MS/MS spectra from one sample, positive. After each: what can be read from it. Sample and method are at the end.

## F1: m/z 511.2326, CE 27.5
95.049 73 C6H7O+
105.034 999 C7H5O+
105.070 69 C8H9+
119.086 34
143.085 31
145.101 76 C11H13+
147.080 33
155.086 79 C12H11+
157.101 37
161.096 89 C11H13O+
167.086 35
169.101 66 C13H13+
171.116 67 C13H15+
173.096 34
181.101 98 C14H13+
183.116 75 C14H15+
185.096 33
193.101 65 C15H13+
195.117 124 C15H15+
197.132 63 C15H17+
199.111 33
207.117 99 C16H15+
209.133 35
213.127 36
221.132 65 C17H17+
223.111 31
223.147 32
225.127 70 C16H17O+
239.142 52
251.142 52
285.149 85 C18H21O3+
311.163 82
329.174 74 C20H25O4+ (loss of C9H10O4)
389.195 68
467.206 225 C27H31O7+ (loss of C2H4O)
511.232 786 C29H35O8+ (precursor)
Assignment: The ion is C29H35O8+.

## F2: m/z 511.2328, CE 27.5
91.055 209 C7H7+
93.070 347 C7H9+
95.050 234 C6H7O+
105.034 999 C7H5O+
105.070 349 C8H9+
109.065 112 C7H9O+
119.086 182 C9H11+
121.065 479 C8H9O+
133.065 100 C9H9O+
133.101 286 C10H13+
143.086 197 C11H11+
145.101 208 C11H13+
149.060 297 C9H9O2+
157.102 200 C12H13+
161.096 166 C11H13O+
169.101 251 C13H13+
171.117 303 C13H15+
177.055 195 C10H9O3+
181.101 202 C14H13+
185.096 211 C13H13O+
189.127 107 C13H17O+
195.117 273 C15H15+
199.112 460 C14H15O+
209.096 115 C15H13O+
213.127 91 C15H17O+
215.144 103 C15H19O+
227.106 224 C15H15O2+
265.159 255 C19H21O+
283.169 285 C19H23O2+
293.153 234 C20H21O2+
301.182 162
311.165 546 C20H23O3+
329.175 566 C20H25O4+ (loss of C9H10O4)
371.184 204
389.195 435
511.233 458 C29H35O8+ (precursor)
Assignment: The ion is C29H35O8+.

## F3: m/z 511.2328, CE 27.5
91.055 32
93.070 38
95.050 123 C6H7O+
105.034 999 C7H5O+
105.070 74 C8H9+
121.065 96 C8H9O+
131.086 67 C10H11+
133.101 41 C10H13+
143.086 72 C11H11+
145.101 41 C11H13+
155.085 41 C12H11+
161.096 104 C11H13O+
167.086 36
169.101 37
171.117 38
173.096 65 C12H13O+
181.101 87 C14H13+
183.116 81 C14H15+
195.117 92 C15H15+
197.132 74 C15H17+
199.112 79 C14H15O+
207.117 61 C16H15+
209.096 39
221.132 65 C17H17+
225.127 71 C16H17O+
251.144 35
265.159 37
267.140 32
283.170 37
285.149 39
311.165 159 C20H23O3+
329.175 148 C20H25O4+ (loss of C9H10O4)
345.169 33
389.195 72 C22H29O6+ (loss of C7H6O2)
467.206 76 C27H31O7+ (loss of C2H4O)
511.231 422 C29H35O8+ (precursor)
Assignment: The ion is C29H35O8+.

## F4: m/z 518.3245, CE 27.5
60.082 54 C3H10N+
71.074 10
86.097 241 C5H12N+
104.107 24
125.000 114 C2H6O4P+
184.073 999 C5H15NO4P+
500.312 17
518.324 133 C26H49NO7P+ (precursor)
Assignment: Level 3: LPC 18:3 | C26H48NO7P | [M+H]+.

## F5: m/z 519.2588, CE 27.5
69.071 186 C5H9+
105.070 306 C8H9+
107.086 184 C8H11+
119.086 306 C9H11+
123.080 163 C8H11O+
131.086 183 C10H11+
137.096 193 C9H13O+
143.086 234 C11H11+
145.101 138 C11H13+
149.096 174 C10H13O+
155.086 288 C12H11+
157.102 197 C12H13+
161.096 177 C11H13O+
169.101 480 C13H13+
171.117 154 C13H15+
173.096 175 C12H13O+
181.101 651 C14H13+
183.117 186 C14H15+
193.101 203 C15H13+
195.117 399 C15H15+
199.112 241 C14H15O+
207.117 194 C16H15+
209.133 323 C16H17+
211.112 198 C15H15O+
237.128 305 C17H17O+
237.163 248 C18H21+
251.179 239 C19H23+
255.138 155 C17H19O2+
261.163 208
267.174 338 C19H23O+
279.174 999 C20H23O+
297.185 876 C20H25O2+
315.195 216 C20H27O3+
357.206 520 C22H29O4+ (loss of C6H10O5)
417.228 333 C24H33O6+ (loss of C4H6O3)
519.254 186 C28H39O9+ (precursor)
Assignment: The ion is C28H39O9+. Likely class: Prenol lipids.

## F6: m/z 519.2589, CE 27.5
91.055 254 C7H7+
93.071 344 C7H9+
95.086 266 C7H11+
105.070 419 C8H9+
107.086 218 C8H11+
119.086 632 C9H11+
131.086 370 C10H11+
133.101 322 C10H13+
143.086 419 C11H11+
145.101 211 C11H13+
147.080 206 C10H11O+
149.096 433 C10H13O+
155.086 232 C12H11+
157.101 246 C12H13+
159.081 226 C11H11O+
161.096 266 C11H13O+
169.100 388 C13H13+
179.085 303 C14H11+
181.101 243 C14H13+
183.117 261 C14H15+
193.101 278 C15H13+
195.116 460 C15H15+
206.109 627 C16H14+•
209.132 380 C16H17+
211.148 315 C16H19+
221.132 875 C17H17+
231.117 233 C18H15+
239.143 518 C17H19O+
246.140 234 C19H18+•
251.179 323 C19H23+
261.163 356 C20H21+
264.151 210 C19H20O+•
279.175 999 C20H23O+
297.186 619 C20H25O2+
339.195 280 C22H27O3+ (loss of C6H12O6)
357.205 293 C22H29O4+ (loss of C6H10O5)
Assignment: The ion is C28H39O9+. Likely class: Prenol lipids.

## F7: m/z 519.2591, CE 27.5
81.071 61 C6H9+
93.070 127 C7H9+
95.086 61 C7H11+
105.070 175 C8H9+
107.086 143 C8H11+
109.101 54 C8H13+
119.085 158 C9H11+
121.065 51 C8H9O+
131.086 179 C10H11+
133.101 118 C10H13+
143.086 158 C11H11+
145.101 123 C11H13+
155.085 162 C12H11+
157.101 166 C12H13+
159.117 102 C12H15+
169.101 143 C13H13+
171.117 164 C13H15+
181.101 206 C14H13+
183.117 110 C14H15+
185.132 106 C14H17+
193.101 131 C15H13+
194.109 52
195.116 246
197.133 88 C15H17+
201.127 109 C14H17O+
207.117 55 C16H15+
209.133 205 C16H17+
211.148 62 C16H19+
221.133 105 C17H17+
227.142 60 C16H19O+
239.179 54 C18H23+
251.179 146 C19H23+
267.175 53 C19H23O+
279.175 173 C20H23O+
297.184 236 C20H25O2+
417.227 999 C24H33O6+ (loss of C4H6O3)
Assignment: The ion is C28H39O9+. Likely class: Prenol lipids.

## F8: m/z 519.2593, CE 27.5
81.070 140 C6H9+
95.086 72 C7H11+
105.070 167 C8H9+
107.086 83 C8H11+
119.086 157 C9H11+
131.086 157 C10H11+
133.101 356 C10H13+
143.086 73 C11H11+
145.101 197 C11H13+
155.085 149 C12H11+
157.101 151 C12H13+
167.086 120 C13H11+
171.117 177 C13H15+
179.086 72 C14H11+
181.101 167 C14H13+
183.117 142 C14H15+
193.101 225 C15H13+
195.117 328 C15H15+
197.132 78 C15H17+
207.116 366 C16H15+
209.132 300 C16H17+
211.148 74 C16H19+
219.117 305 C17H15+
220.125 279 C17H16+•
221.133 244 C17H17+
231.117 604 C18H15+
234.140 132 C18H18+•
235.148 285 C18H19+
237.164 73 C18H21+
246.140 876 C19H18+•
249.164 223 C19H21+
251.180 305 C19H23+
261.164 999 C20H21+
279.174 815 C20H23O+
297.186 177 C20H25O2+
339.196 277 C22H27O3+ (loss of C6H12O6)
Assignment: Ion C28H39O9+, likely [M+H]+ of C28H38O9; structure open. Likely class: Prenol lipids.
Ranked candidates for C28H38O9 [M+H]+: C=C1C(=O)C23C(OC(C)=O)CC4C(C)(C)CCC(OC(C)=O)C4(C)C2C(OC(C)=O)CC1C3OC(C)=O (20%); C=C1C(=O)C23C(OC(C)=O)CC4C(C)(C)CCCC4(COC(C)=O)C2C(OC(C)=O)CC1C3OC(C)=O (6%); C=C1C2CC(OC(C)=O)C3C4(C)CC(OC(C)=O)C(OC(C)=O)C(C)(C)C4C(=O)CC3(C2)C1OC(C)=O (4%); not listed (70%)

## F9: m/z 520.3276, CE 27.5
55.055 144 C4H7+
81.071 255 C6H9+
83.050 279 C5H7O+
91.055 129 C7H7+
93.070 361 C7H9+
95.049 144 C6H7O+
95.086 739 C7H11+
101.060 199 C5H9O2+
105.070 179 C8H9+
107.086 355 C8H11+
109.101 172 C8H13+
119.086 694 C9H11+
121.101 154 C9H13+
131.086 176 C10H11+
133.101 999 C10H13+
135.081 131 C9H11O+
143.086 251 C11H11+
145.101 573 C11H13+
147.117 216 C11H15+
155.085 159 C12H11+
157.101 243 C12H13+
159.117 308 C12H15+
167.085 158 C13H11+
169.101 318 C13H13+
171.117 212 C13H15+
173.133 111 C13H17+
181.101 359 C14H13+
183.117 238 C14H15+
185.132 120 C14H17+
194.109 139 C15H14+•
195.117 440 C15H15+
197.132 230 C15H17+
209.132 663 C16H17+
223.148 380 C17H19+
265.195 490 C20H25+
283.206 641 C20H27O+
Assignment: Ion C29H46NO7+, likely [M+NH4]+ of C29H42O7; structure open. Likely class: Prenol lipids.

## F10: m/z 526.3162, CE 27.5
79.055 27
95.086 17
105.070 20
107.050 993 C7H7O+
109.064 15
121.101 19
129.902 16
131.050 15
134.097 65 C9H12N+
137.060 52 C8H9O2+
149.060 223 C9H9O2+
194.118 999 C11H16NO2+
217.114 14
448.907 15
526.319 616 C31H44NO6+ (precursor)
Assignment: The ion is C31H44NO6+.

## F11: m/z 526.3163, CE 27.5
79.055 41 C6H7+
81.071 15
87.966 10
95.050 15
105.034 19
107.050 725 C7H7O+
109.065 23
109.102 16
114.867 12
119.086 16
121.064 11
121.102 10
133.101 19
134.097 108 C9H12N+
149.060 205 C9H9O2+
185.133 12
194.118 999 C11H16NO2+
315.196 13
352.306 11
480.813 10
502.005 10
508.305 161 C31H42NO5+ (loss of H2O)
526.315 201 C31H44NO6+ (precursor)
Assignment: The ion is C31H44NO6+.

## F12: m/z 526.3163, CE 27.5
79.055 41 C6H7+
81.071 15
87.966 10
95.050 15
105.034 19
107.050 725 C7H7O+
109.065 23
109.102 16
114.867 12
119.086 16
121.064 11
121.102 10
133.101 19
134.097 108 C9H12N+
149.060 205 C9H9O2+
185.133 12
194.118 999 C11H16NO2+
315.196 13
352.306 11
480.813 10
502.005 10
508.305 161 C31H42NO5+ (loss of H2O)
526.315 201 C31H44NO6+ (precursor)
Assignment: The ion is C31H44NO6+.

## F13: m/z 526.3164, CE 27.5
79.055 55 C6H7+
95.086 11
105.034 10
105.070 10
107.049 798 C7H7O+
134.096 14
149.060 169 C9H9O2+
194.118 999 C11H16NO2+
526.317 213 C31H44NO6+ (precursor)
Assignment: The ion is C31H44NO6+.

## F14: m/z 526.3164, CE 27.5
79.055 54 C6H7+
105.034 15
105.070 10
107.049 724 C7H7O+
107.086 13
134.096 10
149.060 145 C9H9O2+
194.118 999 C11H16NO2+
271.171 11
526.316 207 C31H44NO6+ (precursor)
Assignment: The ion is C31H44NO6+.

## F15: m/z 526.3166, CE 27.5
79.055 48 C6H7+
107.050 999 C7H7O+
107.086 10
134.096 87 C9H12N+
149.060 181 C9H9O2+
194.117 870 C11H16NO2+
526.316 441 C31H44NO6+ (precursor)
Assignment: The ion is C31H44NO6+.

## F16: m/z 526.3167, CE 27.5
79.055 54 C6H7+
81.070 19
93.070 12
95.050 13
95.086 22
105.034 131 C7H5O+
105.071 40 C8H9+
106.037 18
107.050 676 C7H7O+
107.086 22
109.065 23
121.065 10
121.101 17
133.101 23
134.097 97 C9H12N+
143.087 11
149.060 203 C9H9O2+
157.101 11
159.080 13
159.116 22
171.116 15
175.877 10
183.116 11
193.101 11
194.118 999 C11H16NO2+
255.071 12
308.138 14
315.196 15
326.147 12
343.152 13
344.157 19
395.707 13
508.304 108
526.317 172 C31H44NO6+ (precursor)
Assignment: Ion C31H44NO6+, likely [M+H]+ of C31H43NO6; structure open.

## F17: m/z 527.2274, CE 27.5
53.040 24
77.039 24
91.055 23
93.070 88 C7H9+
95.050 85 C6H7O+
95.086 60 C7H11+
105.034 999 C7H5O+
105.070 62 C8H9+
107.086 26
109.065 53 C7H9O+
119.086 21
121.065 47 C8H9O+
121.101 77 C9H13+
123.044 27
123.081 51 C8H11O+
133.065 105 C9H9O+
145.101 24
147.044 43 C9H7O2+
149.060 22
149.096 50 C10H13O+
151.112 22
157.101 22
177.091 80 C11H13O2+
197.096 22
207.101 113 C12H15O3+
209.133 19
211.111 18
223.112 21
235.149 19
271.170 23
281.153 46 C19H21O2+
283.133 23
317.175 25
327.159 83 C20H23O4+
345.169 286 C20H25O5+ (loss of C9H10O4)
527.228 106 C29H35O9+ (precursor)
Assignment: The ion is C29H35O9+. Likely class: Prenol lipids.

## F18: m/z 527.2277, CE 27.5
79.055 42 C6H7+
93.070 128 C7H9+
95.050 102 C6H7O+
95.086 42 C7H11+
105.034 999 C7H5O+
105.070 131 C8H9+
107.050 67 C7H7O+
107.086 42 C8H11+
119.086 106 C9H11+
121.065 133 C8H9O+
121.101 115 C9H13+
133.065 87 C9H9O+
135.081 39
147.080 95 C10H11O+
149.096 83 C10H13O+
151.075 72 C9H11O2+
159.080 41 C11H11O+
161.096 74 C11H13O+
177.091 41 C11H13O2+
183.117 41 C14H15+
185.096 71 C13H13O+
187.112 97 C13H15O+
193.101 42 C15H13+
195.118 41 C15H15+
197.096 98 C14H13O+
211.112 64 C15H15O+
215.107 75 C14H15O2+
225.128 41 C16H17O+
239.144 45 C17H19O+
281.153 141 C19H21O2+
299.164 120 C19H23O3+
309.147 152
327.160 368 C20H23O4+
345.170 82 C20H25O5+ (loss of C9H10O4)
387.181 43 C22H27O6+ (loss of C7H8O3)
509.219 40 C29H33O8+ (loss of H2O)
Assignment: The ion is C29H35O9+.

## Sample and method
Source given for the study: Taxus wallichiana var. chinensis
Acquired on: Q Exactive
Data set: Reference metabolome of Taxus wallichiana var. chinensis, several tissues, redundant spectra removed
